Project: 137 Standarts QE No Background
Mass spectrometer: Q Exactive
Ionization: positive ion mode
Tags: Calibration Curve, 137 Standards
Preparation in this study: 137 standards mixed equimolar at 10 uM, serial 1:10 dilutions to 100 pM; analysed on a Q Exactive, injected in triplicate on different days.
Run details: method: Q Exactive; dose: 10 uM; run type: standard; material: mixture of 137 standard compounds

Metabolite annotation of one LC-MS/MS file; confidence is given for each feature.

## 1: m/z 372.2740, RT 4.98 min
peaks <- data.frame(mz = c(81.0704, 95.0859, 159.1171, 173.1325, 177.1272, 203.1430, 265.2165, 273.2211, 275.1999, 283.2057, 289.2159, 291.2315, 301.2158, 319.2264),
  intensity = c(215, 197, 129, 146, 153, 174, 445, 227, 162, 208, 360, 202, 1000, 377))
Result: C20H34O5, [M+NH4]+: alprostadil or an isomer (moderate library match). CCCCCC(O)C=CC1C(O)CC(=O)C1CCCCCCC(=O)O.
Fragment ions: 81.0704 = C6H9+ | 95.0859 = C7H11+ | 159.1171 = C12H15+ | 173.1325 = C13H17+ | 177.1272 = C12H17O+ | 203.1430 = C14H19O+ | 265.2165 = C17H29O2+ | 273.2211 = C19H29O+ | 275.1999 = C18H27O2+ | 283.2057 = C20H27O+ | 289.2159 = C19H29O2+ | 291.2315 = C19H31O2+ | 301.2158 = C20H29O2+ | 319.2264 = C20H31O3+

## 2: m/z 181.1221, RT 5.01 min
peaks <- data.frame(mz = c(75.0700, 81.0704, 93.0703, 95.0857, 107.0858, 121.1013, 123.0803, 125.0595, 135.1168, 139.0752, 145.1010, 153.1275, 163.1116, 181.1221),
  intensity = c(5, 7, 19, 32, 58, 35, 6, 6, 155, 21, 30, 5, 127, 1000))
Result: Level 2: Dihydroactinidiolide | C11H16O2 | [M+H]+ | CC1(C)CCCC2(C)OC(=O)C=C12.
Fragment ions: 81.0704 = C6H9+ | 93.0703 = C7H9+ | 95.0857 = C7H11+ | 107.0858 = C8H11+ | 121.1013 = C9H13+ | 123.0803 = C8H11O+ | 125.0595 = C7H9O2+ | 135.1168 = C10H15+ | 139.0752 = C8H11O2+ | 145.1010 = C11H13+ | 153.1275 = C10H17O+ | 163.1116 = C11H15O+ | 181.1221 = precursor

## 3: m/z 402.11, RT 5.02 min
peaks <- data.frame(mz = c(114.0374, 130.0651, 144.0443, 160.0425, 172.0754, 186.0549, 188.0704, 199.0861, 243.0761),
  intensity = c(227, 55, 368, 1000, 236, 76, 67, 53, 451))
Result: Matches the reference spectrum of oxacillin. Formula C19H19N3O5S, ion [M+H]+, structure Cc1onc(-c2ccccc2)c1C(=O)NC1C(=O)N2C1SC(C)(C)C2C(=O)O.
Fragment ions: 114.0374 = C5H8NS+ | 130.0651 = C9H8N+ | 144.0443 = C9H6NO+ | 160.0425 = C6H10NO2S+ | 172.0754 = C11H10NO+ | 188.0704 = C11H10NO2+ | 199.0861 = C12H11N2O+ | 243.0761 = C13H11N2O3+

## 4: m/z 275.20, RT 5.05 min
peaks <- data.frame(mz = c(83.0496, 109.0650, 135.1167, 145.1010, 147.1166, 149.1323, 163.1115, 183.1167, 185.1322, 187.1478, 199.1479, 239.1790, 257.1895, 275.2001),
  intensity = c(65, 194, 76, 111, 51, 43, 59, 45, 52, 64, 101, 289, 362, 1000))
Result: Neutral formula C18H26O2 ([M+H]+); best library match Nandrolone, SMILES CC12CCC3C4CCC(=O)C=C4CCC3C1CCC2O. Alternative with the same formula: CC12CCC3C4=C(CCC3C1CCC2O)CC(=O)CC4.
Fragment ions: 83.0496 = C5H7O+ | 109.0650 = C7H9O+ | 135.1167 = C10H15+ | 145.1010 = C11H13+ | 147.1166 = C11H15+ | 149.1323 = C11H17+ | 163.1115 = C11H15O+ | 185.1322 = C14H17+ | 187.1478 = C14H19+ | 199.1479 = C15H19+ | 239.1790 = C18H23+ | 257.1895 = C18H25O+ | 275.2001 = precursor

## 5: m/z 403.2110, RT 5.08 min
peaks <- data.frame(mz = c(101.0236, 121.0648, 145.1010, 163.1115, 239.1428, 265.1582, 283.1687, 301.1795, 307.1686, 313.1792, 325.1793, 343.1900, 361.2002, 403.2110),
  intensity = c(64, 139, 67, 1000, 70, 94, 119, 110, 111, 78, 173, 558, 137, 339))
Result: Neutral formula C23H30O6 ([M+H]+); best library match Cortisone acetate, SMILES CC(=O)OCC(=O)C1(O)CCC2C3CC=C4CC(=O)CCC4(C)C3C(=O)CC21C.
Fragment ions: 101.0236 = C4H5O3+ | 121.0648 = C8H9O+ | 145.1010 = C11H13+ | 163.1115 = C11H15O+ | 239.1428 = C17H19O+ | 265.1582 = C19H21O+ | 283.1687 = C19H23O2+ | 301.1795 = C19H25O3+ | 307.1686 = C21H23O2+ | 313.1792 = C20H25O3+ | 325.1793 = C21H25O3+ | 343.1900 = C21H27O4+ | 361.2002 = C21H29O5+ | 403.2110 = precursor

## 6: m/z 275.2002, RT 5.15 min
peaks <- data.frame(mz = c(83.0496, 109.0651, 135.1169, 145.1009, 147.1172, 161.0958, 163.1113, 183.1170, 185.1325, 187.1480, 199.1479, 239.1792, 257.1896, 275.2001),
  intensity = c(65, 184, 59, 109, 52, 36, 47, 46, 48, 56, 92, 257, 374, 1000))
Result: [M+H]+ of Nandrolone (C18H26O2); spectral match. CC12CCC3C4CCC(=O)C=C4CCC3C1CCC2O Could also be CC12CCC3C4=C(CCC3C1CCC2O)CC(=O)CC4.
Fragment ions: 83.0496 = C5H7O+ | 109.0651 = C7H9O+ | 135.1169 = C10H15+ | 145.1009 = C11H13+ | 147.1172 = C11H15+ | 161.0958 = C11H13O+ | 163.1113 = C11H15O+ | 185.1325 = C14H17+ | 187.1480 = C14H19+ | 199.1479 = C15H19+ | 239.1792 = C18H23+ | 257.1896 = C18H25O+ | 275.2001 = precursor

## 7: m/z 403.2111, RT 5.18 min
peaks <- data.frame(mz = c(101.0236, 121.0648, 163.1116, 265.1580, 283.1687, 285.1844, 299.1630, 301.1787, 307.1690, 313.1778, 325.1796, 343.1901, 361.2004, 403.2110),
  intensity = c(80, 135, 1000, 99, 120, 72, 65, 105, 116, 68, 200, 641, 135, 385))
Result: Level 2: Cortisone acetate | C23H30O6 | [M+H]+ | CC(=O)OCC(=O)C1(O)CCC2C3CC=C4CC(=O)CCC4(C)C3C(=O)CC21C.
Fragment ions: 101.0236 = C4H5O3+ | 121.0648 = C8H9O+ | 163.1116 = C11H15O+ | 265.1580 = C19H21O+ | 283.1687 = C19H23O2+ | 285.1844 = C19H25O2+ | 299.1630 = C19H23O3+ | 301.1787 = C19H25O3+ | 307.1690 = C21H23O2+ | 325.1796 = C21H25O3+ | 343.1901 = C21H27O4+ | 361.2004 = C21H29O5+ | 403.2110 = precursor

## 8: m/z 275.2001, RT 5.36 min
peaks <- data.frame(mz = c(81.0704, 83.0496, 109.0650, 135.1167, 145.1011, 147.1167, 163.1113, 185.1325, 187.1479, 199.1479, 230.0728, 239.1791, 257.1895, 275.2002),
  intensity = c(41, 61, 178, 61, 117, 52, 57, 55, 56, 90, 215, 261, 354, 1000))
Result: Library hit: Nandrolone; C18H26O2; [M+H]+; C1CC2C3CCC4=CC(=O)CCC4C3CCC2(C)C1O. Could also be CC12CCC3C4=C(CCC3C1CCC2O)CC(=O)CC4.
Fragment ions: 81.0704 = C6H9+ | 83.0496 = C5H7O+ | 109.0650 = C7H9O+ | 135.1167 = C10H15+ | 145.1011 = C11H13+ | 147.1167 = C11H15+ | 163.1113 = C11H15O+ | 185.1325 = C14H17+ | 187.1479 = C14H19+ | 199.1479 = C15H19+ | 239.1791 = C18H23+ | 257.1895 = C18H25O+ | 275.2002 = precursor

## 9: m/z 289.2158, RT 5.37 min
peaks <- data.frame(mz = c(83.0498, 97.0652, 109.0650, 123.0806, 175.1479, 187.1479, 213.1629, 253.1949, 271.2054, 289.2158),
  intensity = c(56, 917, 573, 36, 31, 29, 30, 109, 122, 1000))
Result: Putatively Testosterone (C19H28O2, [M+H]+): CC12CCC(=O)C=C1CCC1C2CCC2(C)C(O)CCC12.
Fragment ions: 83.0498 = C5H7O+ | 97.0652 = C6H9O+ | 109.0650 = C7H9O+ | 123.0806 = C8H11O+ | 175.1479 = C13H19+ | 187.1479 = C14H19+ | 213.1629 = C16H21+ | 253.1949 = C19H25+ | 271.2054 = C19H27O+ | 289.2158 = precursor

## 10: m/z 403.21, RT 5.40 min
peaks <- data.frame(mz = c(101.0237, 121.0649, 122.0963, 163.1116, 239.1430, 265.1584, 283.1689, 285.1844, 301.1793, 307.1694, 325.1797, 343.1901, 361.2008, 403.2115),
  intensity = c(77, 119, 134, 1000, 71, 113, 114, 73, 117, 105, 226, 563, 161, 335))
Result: [M+H]+, C23H30O6, CC(=O)OCC(=O)C1(O)CCC2C3CC=C4CC(=O)CCC4(C)C3C(=O)CC21C, Cortisone acetate [level 2].
Fragment ions: 101.0237 = C4H5O3+ | 121.0649 = C8H9O+ | 163.1116 = C11H15O+ | 239.1430 = C17H19O+ | 265.1584 = C19H21O+ | 283.1689 = C19H23O2+ | 285.1844 = C19H25O2+ | 301.1793 = C19H25O3+ | 307.1694 = C21H23O2+ | 325.1797 = C21H25O3+ | 343.1901 = C21H27O4+ | 361.2008 = C21H29O5+ | 403.2115 = precursor

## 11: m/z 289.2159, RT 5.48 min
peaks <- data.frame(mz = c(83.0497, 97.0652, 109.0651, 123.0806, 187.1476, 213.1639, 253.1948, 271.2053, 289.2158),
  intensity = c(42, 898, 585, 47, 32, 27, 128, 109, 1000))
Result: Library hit: Testosterone; C19H28O2; [M+H]+; CC12CCC(=O)C=C1CCC1C2CCC2(C)C(O)CCC12.
Fragment ions: 83.0497 = C5H7O+ | 97.0652 = C6H9O+ | 109.0651 = C7H9O+ | 123.0806 = C8H11O+ | 187.1476 = C14H19+ | 213.1639 = C16H21+ | 253.1948 = C19H25+ | 271.2053 = C19H27O+ | 289.2158 = precursor

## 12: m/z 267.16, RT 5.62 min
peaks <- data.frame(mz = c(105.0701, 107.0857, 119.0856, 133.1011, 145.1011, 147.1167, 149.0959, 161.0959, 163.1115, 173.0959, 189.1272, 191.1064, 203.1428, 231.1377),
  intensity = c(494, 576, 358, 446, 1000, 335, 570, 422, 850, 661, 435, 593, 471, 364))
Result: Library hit: Dihydroartemisinin; C15H24O5; [M+H-H2O]+; CC1CCC2C(C)C(O)OC3OC4(C)CCC1C32OO4.
Fragment ions: 105.0701 = C8H9+ | 107.0857 = C8H11+ | 119.0856 = C9H11+ | 133.1011 = C10H13+ | 145.1011 = C11H13+ | 147.1167 = C11H15+ | 149.0959 = C10H13O+ | 161.0959 = C11H13O+ | 163.1115 = C11H15O+ | 173.0959 = C12H13O+ | 189.1272 = C13H17O+ | 191.1064 = C12H15O2+ | 203.1428 = C14H19O+ | 231.1377 = C15H19O2+

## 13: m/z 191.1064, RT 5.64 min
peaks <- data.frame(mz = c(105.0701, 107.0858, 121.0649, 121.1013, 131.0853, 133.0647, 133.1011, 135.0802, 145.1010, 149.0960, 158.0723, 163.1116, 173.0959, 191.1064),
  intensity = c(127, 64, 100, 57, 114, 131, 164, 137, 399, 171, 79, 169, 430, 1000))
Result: Unassigned.

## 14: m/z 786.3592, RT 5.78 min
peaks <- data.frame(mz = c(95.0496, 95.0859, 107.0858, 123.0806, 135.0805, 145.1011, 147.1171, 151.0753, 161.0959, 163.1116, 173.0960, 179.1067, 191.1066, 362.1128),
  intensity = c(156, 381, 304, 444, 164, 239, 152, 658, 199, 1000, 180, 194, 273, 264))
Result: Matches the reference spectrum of Rifaximin. Formula C43H51N3O11, ion [M+H]+, structure COC1C=COC2(C)Oc3c(C)c(O)c4c(O)c(c5c(nc6cc(C)ccn65)c4c3C2=O)NC(=O)C(C)=CC=CC(C)C(O)C(C)C(O)C(C)C(OC(C)=O)C1C.
Fragment ions: 95.0496 = C6H7O+ | 95.0859 = C7H11+ | 107.0858 = C8H11+ | 123.0806 = C8H11O+ | 135.0805 = C9H11O+ | 145.1011 = C11H13+ | 147.1171 = C11H15+ | 151.0753 = C9H11O2+ | 161.0959 = C11H13O+ | 163.1116 = C11H15O+ | 173.0960 = C12H13O+ | 179.1067 = C11H15O2+ | 191.1066 = C12H15O2+ | 362.1128 = C20H16N3O4+

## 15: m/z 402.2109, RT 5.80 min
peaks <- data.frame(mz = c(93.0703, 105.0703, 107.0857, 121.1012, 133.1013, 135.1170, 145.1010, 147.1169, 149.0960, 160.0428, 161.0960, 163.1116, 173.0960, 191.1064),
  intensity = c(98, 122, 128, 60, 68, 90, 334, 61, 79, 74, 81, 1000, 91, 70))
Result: Artesunate, C19H28O8, [M+NH4]+, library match (level 2). SMILES CC1CCC2C(C)C(OC(=O)CCC(=O)O)OC3OC4(C)CCC1C32OO4.
Fragment ions: 93.0703 = C7H9+ | 105.0703 = C8H9+ | 107.0857 = C8H11+ | 121.1012 = C9H13+ | 133.1013 = C10H13+ | 135.1170 = C10H15+ | 145.1010 = C11H13+ | 147.1169 = C11H15+ | 149.0960 = C10H13O+ | 161.0960 = C11H13O+ | 163.1116 = C11H15O+ | 173.0960 = C12H13O+ | 191.1064 = C12H15O2+

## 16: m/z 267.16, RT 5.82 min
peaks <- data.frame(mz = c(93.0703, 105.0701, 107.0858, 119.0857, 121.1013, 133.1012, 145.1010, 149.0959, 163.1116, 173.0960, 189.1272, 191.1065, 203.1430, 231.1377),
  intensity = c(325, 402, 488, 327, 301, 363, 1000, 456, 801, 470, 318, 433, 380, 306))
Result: [M+H-H2O]+ of Dihydroartemisinin (C15H24O5); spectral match. CC1CCC2C(C)C(O)OC3OC4(C)CCC1C32OO4.
Fragment ions: 93.0703 = C7H9+ | 105.0701 = C8H9+ | 107.0858 = C8H11+ | 119.0857 = C9H11+ | 121.1013 = C9H13+ | 133.1012 = C10H13+ | 145.1010 = C11H13+ | 149.0959 = C10H13O+ | 163.1116 = C11H15O+ | 173.0960 = C12H13O+ | 189.1272 = C13H17O+ | 191.1065 = C12H15O2+ | 203.1430 = C14H19O+ | 231.1377 = C15H19O2+

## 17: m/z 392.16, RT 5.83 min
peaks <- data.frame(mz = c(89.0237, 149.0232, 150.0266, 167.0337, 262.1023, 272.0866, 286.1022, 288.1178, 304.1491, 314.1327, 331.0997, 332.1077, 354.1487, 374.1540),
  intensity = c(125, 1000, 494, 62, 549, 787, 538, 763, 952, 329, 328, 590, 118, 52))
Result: Unknown.

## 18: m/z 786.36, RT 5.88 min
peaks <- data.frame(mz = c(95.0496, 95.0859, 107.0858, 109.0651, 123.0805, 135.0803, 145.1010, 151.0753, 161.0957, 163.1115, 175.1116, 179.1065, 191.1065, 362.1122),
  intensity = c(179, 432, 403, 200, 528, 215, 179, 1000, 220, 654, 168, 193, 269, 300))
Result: Level 2: Rifaximin | C43H51N3O11 | [M+H]+ | C(C)(=O)OC1C(C)C(OC)C=COC2(C)Oc3c(C)c(O)c4c(O)c(c5c(nc6cc(C)ccn65)c4c3C2=O)NC(=O)C(C)=CC=CC(C)C(O)C(C)C(O)C1C.
Fragment ions: 95.0496 = C6H7O+ | 95.0859 = C7H11+ | 107.0858 = C8H11+ | 109.0651 = C7H9O+ | 123.0805 = C8H11O+ | 135.0803 = C9H11O+ | 145.1010 = C11H13+ | 151.0753 = C9H11O2+ | 161.0957 = C11H13O+ | 163.1115 = C11H15O+ | 175.1116 = C12H15O+ | 179.1065 = C11H15O2+ | 191.1065 = C12H15O2+ | 362.1122 = C20H16N3O4+

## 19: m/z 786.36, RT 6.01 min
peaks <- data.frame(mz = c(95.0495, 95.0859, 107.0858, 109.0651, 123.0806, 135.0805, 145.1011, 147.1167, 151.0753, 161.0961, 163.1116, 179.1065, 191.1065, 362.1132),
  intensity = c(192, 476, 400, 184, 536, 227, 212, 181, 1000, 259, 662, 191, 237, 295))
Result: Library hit: Rifaximin; C43H51N3O11; [M+H]+; COC1C=COC2(C)Oc3c(C)c(O)c4c(O)c(c5c(nc6cc(C)ccn65)c4c3C2=O)NC(=O)C(C)=CC=CC(C)C(O)C(C)C(O)C(C)C(OC(C)=O)C1C.
Fragment ions: 95.0495 = C6H7O+ | 95.0859 = C7H11+ | 107.0858 = C8H11+ | 109.0651 = C7H9O+ | 123.0806 = C8H11O+ | 135.0805 = C9H11O+ | 145.1011 = C11H13+ | 147.1167 = C11H15+ | 151.0753 = C9H11O2+ | 161.0961 = C11H13O+ | 163.1116 = C11H15O+ | 179.1065 = C11H15O2+ | 191.1065 = C12H15O2+ | 362.1132 = C20H16N3O4+

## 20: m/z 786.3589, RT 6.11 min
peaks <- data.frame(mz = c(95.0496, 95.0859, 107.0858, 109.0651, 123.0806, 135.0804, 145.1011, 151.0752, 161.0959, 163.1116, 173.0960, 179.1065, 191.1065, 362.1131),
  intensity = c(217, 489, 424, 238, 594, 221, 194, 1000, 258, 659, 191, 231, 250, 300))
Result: Putatively Rifaximin (C43H51N3O11, [M+H]+): COC1C=COC2(C)Oc3c(C)c(O)c4c(O)c(c5c(nc6cc(C)ccn65)c4c3C2=O)NC(=O)C(C)=CC=CC(C)C(O)C(C)C(O)C(C)C(OC(C)=O)C1C.
Fragment ions: 95.0496 = C6H7O+ | 95.0859 = C7H11+ | 107.0858 = C8H11+ | 109.0651 = C7H9O+ | 123.0806 = C8H11O+ | 135.0804 = C9H11O+ | 145.1011 = C11H13+ | 151.0752 = C9H11O2+ | 161.0959 = C11H13O+ | 163.1116 = C11H15O+ | 173.0960 = C12H13O+ | 179.1065 = C11H15O2+ | 191.1065 = C12H15O2+ | 362.1131 = C20H16N3O4+

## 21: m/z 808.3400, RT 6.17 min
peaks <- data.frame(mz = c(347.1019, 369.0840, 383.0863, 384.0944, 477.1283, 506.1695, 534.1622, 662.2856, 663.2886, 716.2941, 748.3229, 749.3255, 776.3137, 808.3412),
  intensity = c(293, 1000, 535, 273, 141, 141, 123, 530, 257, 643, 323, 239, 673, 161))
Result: C43H51N3O11, seen as [M+Na]+. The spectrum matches Rifaximin, C1=CC=C(C)C(=O)Nc2c(O)c3c(O)c(C)c4c(c3c3nc5cc(C)ccn5c23)C(=O)C(C)(OC=CC(OC)C(C)C(OC(C)=O)C(C)C(O)C(C)C(O)C1C)O4 (MSI level 2).
Fragment ions: 369.0840 = C20H14N2NaO4+ | 534.1622 = C29H25N3NaO6+ | 749.3255 = C41H48N3NaO9+• | 776.3137 = C42H47N3NaO10+ | 808.3412 = precursor

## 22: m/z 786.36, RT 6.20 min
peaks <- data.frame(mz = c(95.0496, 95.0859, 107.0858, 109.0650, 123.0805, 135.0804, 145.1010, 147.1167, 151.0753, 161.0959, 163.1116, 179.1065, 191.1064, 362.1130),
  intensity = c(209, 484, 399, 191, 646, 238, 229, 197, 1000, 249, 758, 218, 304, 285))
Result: Level 2: Rifaximin | C43H51N3O11 | [M+H]+ | C1(O)C(C)C=CC=C(C)C(=O)Nc2c(O)c3c(O)c(C)c4c(c3c3nc5cc(C)ccn5c23)C(=O)C(C)(OC=CC(OC)C(C)C(OC(C)=O)C(C)C(O)C1C)O4.
Fragment ions: 95.0496 = C6H7O+ | 95.0859 = C7H11+ | 107.0858 = C8H11+ | 109.0650 = C7H9O+ | 123.0805 = C8H11O+ | 135.0804 = C9H11O+ | 145.1010 = C11H13+ | 147.1167 = C11H15+ | 151.0753 = C9H11O2+ | 161.0959 = C11H13O+ | 163.1116 = C11H15O+ | 179.1065 = C11H15O2+ | 191.1064 = C12H15O2+ | 362.1130 = C20H16N3O4+

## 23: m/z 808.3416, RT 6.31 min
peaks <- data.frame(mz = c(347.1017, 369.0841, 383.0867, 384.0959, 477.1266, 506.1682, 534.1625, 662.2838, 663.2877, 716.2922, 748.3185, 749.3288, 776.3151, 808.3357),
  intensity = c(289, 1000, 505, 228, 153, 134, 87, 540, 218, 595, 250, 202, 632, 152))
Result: Rifaximin, C43H51N3O11, [M+Na]+, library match (level 2). SMILES C1(C)C(O)C(C)C=CC=C(C)C(=O)Nc2c(O)c3c(O)c(C)c4c(c3c3nc5cc(C)ccn5c23)C(=O)C(C)(OC=CC(OC)C(C)C(OC(C)=O)C(C)C1O)O4.
Fragment ions: 369.0841 = C20H14N2NaO4+ | 477.1266 = C23H22N2NaO8+ | 506.1682 = C28H25N3NaO5+ | 534.1625 = C29H25N3NaO6+ | 662.2838 = C37H41N3NaO7+ | 716.2922 = C40H43N3NaO8+ | 748.3185 = C41H47N3NaO9+ | 776.3151 = C42H47N3NaO10+ | 808.3357 = precursor

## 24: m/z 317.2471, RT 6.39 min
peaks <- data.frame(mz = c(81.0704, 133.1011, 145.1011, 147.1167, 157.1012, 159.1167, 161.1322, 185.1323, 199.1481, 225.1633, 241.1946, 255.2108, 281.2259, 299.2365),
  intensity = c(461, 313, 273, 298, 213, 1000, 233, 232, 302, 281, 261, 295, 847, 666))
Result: [M+H]+ of pregnenolone (C21H32O2); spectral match. CC(=O)C1CCC2C3CC=C4CC(O)CCC4(C)C3CCC12C.
Fragment ions: 81.0704 = C6H9+ | 133.1011 = C10H13+ | 145.1011 = C11H13+ | 147.1167 = C11H15+ | 157.1012 = C12H13+ | 159.1167 = C12H15+ | 161.1322 = C12H17+ | 185.1323 = C14H17+ | 199.1481 = C15H19+ | 241.1946 = C18H25+ | 255.2108 = C19H27+ | 281.2259 = C21H29+ | 299.2365 = C21H31O+

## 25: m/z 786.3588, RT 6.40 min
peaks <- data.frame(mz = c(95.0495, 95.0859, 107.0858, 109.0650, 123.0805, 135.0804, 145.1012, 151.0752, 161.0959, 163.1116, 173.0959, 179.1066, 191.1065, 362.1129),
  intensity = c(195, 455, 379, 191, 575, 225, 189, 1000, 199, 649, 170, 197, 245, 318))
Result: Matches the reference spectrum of Rifaximin. Formula C43H51N3O11, ion [M+H]+, structure C1(=O)c2c3c(C)c(O)c4c(O)c(c5c(nc6cc(C)ccn65)c24)NC(=O)C(C)=CC=CC(C)C(O)C(C)C(O)C(C)C(OC(C)=O)C(C)C(OC)C=COC1(C)O3.
Fragment ions: 95.0495 = C6H7O+ | 95.0859 = C7H11+ | 107.0858 = C8H11+ | 109.0650 = C7H9O+ | 123.0805 = C8H11O+ | 135.0804 = C9H11O+ | 145.1012 = C11H13+ | 151.0752 = C9H11O2+ | 161.0959 = C11H13O+ | 163.1116 = C11H15O+ | 173.0959 = C12H13O+ | 179.1066 = C11H15O2+ | 191.1065 = C12H15O2+ | 362.1129 = C20H16N3O4+

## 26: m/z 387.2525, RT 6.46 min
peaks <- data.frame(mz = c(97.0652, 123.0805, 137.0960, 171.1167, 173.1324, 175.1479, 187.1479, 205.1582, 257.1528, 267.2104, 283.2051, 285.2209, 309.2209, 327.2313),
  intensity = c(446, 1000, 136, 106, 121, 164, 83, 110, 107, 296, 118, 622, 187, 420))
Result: Medroxyprogesterone acetate, C24H34O4, [M+H]+, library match (level 2). SMILES CC(=O)OC1(C(C)=O)CCC2C3CC(C)C4=CC(=O)CCC4(C)C3CCC21C.
Fragment ions: 97.0652 = C6H9O+ | 123.0805 = C8H11O+ | 137.0960 = C9H13O+ | 171.1167 = C13H15+ | 173.1324 = C13H17+ | 175.1479 = C13H19+ | 187.1479 = C14H19+ | 205.1582 = C14H21O+ | 257.1528 = C17H21O2+ | 267.2104 = C20H27+ | 283.2051 = C20H27O+ | 285.2209 = C20H29O+ | 309.2209 = C22H29O+ | 327.2313 = C22H31O2+

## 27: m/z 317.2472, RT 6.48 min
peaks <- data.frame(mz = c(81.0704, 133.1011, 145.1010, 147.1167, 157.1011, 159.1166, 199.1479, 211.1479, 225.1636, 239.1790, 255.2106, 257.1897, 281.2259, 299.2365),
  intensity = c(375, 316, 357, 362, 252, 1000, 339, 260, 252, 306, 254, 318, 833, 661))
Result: Putatively pregnenolone (C21H32O2, [M+H]+): C1(O)CCC2(C)C(=CCC3C2CCC2(C)C(C(C)=O)CCC32)C1.
Fragment ions: 81.0704 = C6H9+ | 133.1011 = C10H13+ | 145.1010 = C11H13+ | 147.1167 = C11H15+ | 157.1011 = C12H13+ | 159.1166 = C12H15+ | 199.1479 = C15H19+ | 239.1790 = C18H23+ | 255.2106 = C19H27+ | 281.2259 = C21H29+ | 299.2365 = C21H31O+

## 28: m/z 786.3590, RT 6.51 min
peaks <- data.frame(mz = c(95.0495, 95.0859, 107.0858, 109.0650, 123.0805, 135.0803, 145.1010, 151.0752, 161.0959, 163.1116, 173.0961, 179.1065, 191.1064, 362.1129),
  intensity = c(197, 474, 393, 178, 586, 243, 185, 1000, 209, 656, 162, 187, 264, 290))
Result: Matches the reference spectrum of Rifaximin. Formula C43H51N3O11, ion [M+H]+, structure C1=CC=C(C)C(=O)Nc2c(O)c3c(O)c(C)c4c(c3c3nc5cc(C)ccn5c23)C(=O)C(C)(OC=CC(OC)C(C)C(OC(C)=O)C(C)C(O)C(C)C(O)C1C)O4.
Fragment ions: 95.0495 = C6H7O+ | 95.0859 = C7H11+ | 107.0858 = C8H11+ | 109.0650 = C7H9O+ | 123.0805 = C8H11O+ | 135.0803 = C9H11O+ | 145.1010 = C11H13+ | 151.0752 = C9H11O2+ | 161.0959 = C11H13O+ | 163.1116 = C11H15O+ | 173.0961 = C12H13O+ | 179.1065 = C11H15O2+ | 191.1064 = C12H15O2+ | 362.1129 = C20H16N3O4+

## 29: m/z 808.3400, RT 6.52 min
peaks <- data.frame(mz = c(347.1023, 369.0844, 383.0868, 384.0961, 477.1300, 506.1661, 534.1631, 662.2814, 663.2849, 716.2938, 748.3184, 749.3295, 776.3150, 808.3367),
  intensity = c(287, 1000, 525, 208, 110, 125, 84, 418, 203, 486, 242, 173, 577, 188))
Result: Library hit: Rifaximin; C43H51N3O11; [M+Na]+; COC1C=COC2(C)Oc3c(C)c(O)c4c(O)c(c5c(nc6cc(C)ccn65)c4c3C2=O)NC(=O)C(C)=CC=CC(C)C(O)C(C)C(O)C(C)C(OC(C)=O)C1C.
Fragment ions: 347.1023 = C20H15N2O4+ | 369.0844 = C20H14N2NaO4+ | 534.1631 = C29H25N3NaO6+ | 662.2814 = C37H41N3NaO7+ | 748.3184 = C41H47N3NaO9+ | 776.3150 = C42H47N3NaO10+ | 808.3367 = precursor

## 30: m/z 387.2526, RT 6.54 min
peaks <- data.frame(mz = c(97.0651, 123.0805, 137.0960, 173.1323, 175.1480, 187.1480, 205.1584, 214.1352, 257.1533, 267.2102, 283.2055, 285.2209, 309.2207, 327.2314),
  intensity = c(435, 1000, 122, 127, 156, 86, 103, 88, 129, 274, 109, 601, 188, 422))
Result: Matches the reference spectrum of Medroxyprogesterone acetate. Formula C24H34O4, ion [M+H]+, structure CC(=O)OC1(C(C)=O)CCC2C3CC(C)C4=CC(=O)CCC4(C)C3CCC21C.
Fragment ions: 97.0651 = C6H9O+ | 123.0805 = C8H11O+ | 137.0960 = C9H13O+ | 173.1323 = C13H17+ | 175.1480 = C13H19+ | 187.1480 = C14H19+ | 205.1584 = C14H21O+ | 257.1533 = C17H21O2+ | 267.2102 = C20H27+ | 283.2055 = C20H27O+ | 285.2209 = C20H29O+ | 309.2207 = C22H29O+ | 327.2314 = C22H31O2+

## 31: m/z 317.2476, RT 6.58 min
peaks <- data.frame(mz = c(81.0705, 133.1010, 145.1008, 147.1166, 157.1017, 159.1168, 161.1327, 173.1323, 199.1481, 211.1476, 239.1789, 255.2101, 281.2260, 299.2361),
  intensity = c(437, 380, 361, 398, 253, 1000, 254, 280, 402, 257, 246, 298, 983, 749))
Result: pregnenolone, C21H32O2, [M+H]+, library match (level 2). SMILES CC(=O)C1CCC2C3CC=C4CC(O)CCC4(C)C3CCC12C.
Fragment ions: 81.0705 = C6H9+ | 133.1010 = C10H13+ | 145.1008 = C11H13+ | 147.1166 = C11H15+ | 157.1017 = C12H13+ | 159.1168 = C12H15+ | 161.1327 = C12H17+ | 173.1323 = C13H17+ | 199.1481 = C15H19+ | 239.1789 = C18H23+ | 255.2101 = C19H27+ | 281.2260 = C21H29+ | 299.2361 = C21H31O+

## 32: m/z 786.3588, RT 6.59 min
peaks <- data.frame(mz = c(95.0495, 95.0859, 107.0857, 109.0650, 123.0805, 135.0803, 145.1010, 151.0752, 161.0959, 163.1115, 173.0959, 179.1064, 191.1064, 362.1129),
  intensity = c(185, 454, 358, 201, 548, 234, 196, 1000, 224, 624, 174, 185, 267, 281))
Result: Level 2: Rifaximin | C43H51N3O11 | [M+H]+ | COC1C=COC2(C)Oc3c(C)c(O)c4c(O)c(c5c(nc6cc(C)ccn65)c4c3C2=O)NC(=O)C(C)=CC=CC(C)C(O)C(C)C(O)C(C)C(OC(C)=O)C1C.
Fragment ions: 95.0495 = C6H7O+ | 95.0859 = C7H11+ | 107.0857 = C8H11+ | 109.0650 = C7H9O+ | 123.0805 = C8H11O+ | 135.0803 = C9H11O+ | 145.1010 = C11H13+ | 151.0752 = C9H11O2+ | 161.0959 = C11H13O+ | 163.1115 = C11H15O+ | 173.0959 = C12H13O+ | 179.1064 = C11H15O2+ | 191.1064 = C12H15O2+ | 362.1129 = C20H16N3O4+

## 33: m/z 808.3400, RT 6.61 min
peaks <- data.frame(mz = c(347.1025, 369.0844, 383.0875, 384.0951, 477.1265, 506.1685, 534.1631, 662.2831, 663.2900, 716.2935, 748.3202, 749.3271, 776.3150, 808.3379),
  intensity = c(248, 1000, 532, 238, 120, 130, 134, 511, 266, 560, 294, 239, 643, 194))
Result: C43H51N3O11, seen as [M+Na]+. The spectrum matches Rifaximin, COC1C=COC2(C)Oc3c(C)c(O)c4c(O)c(c5c(nc6cc(C)ccn65)c4c3C2=O)NC(=O)C(C)=CC=CC(C)C(O)C(C)C(O)C(C)C(OC(C)=O)C1C (MSI level 2).
Fragment ions: 369.0844 = C20H14N2NaO4+ | 384.0951 = C20H15N3NaO4+ | 477.1265 = C23H22N2NaO8+ | 534.1631 = C29H25N3NaO6+ | 662.2831 = C37H41N3NaO7+ | 748.3202 = C41H47N3NaO9+ | 776.3150 = C42H47N3NaO10+ | 808.3379 = precursor
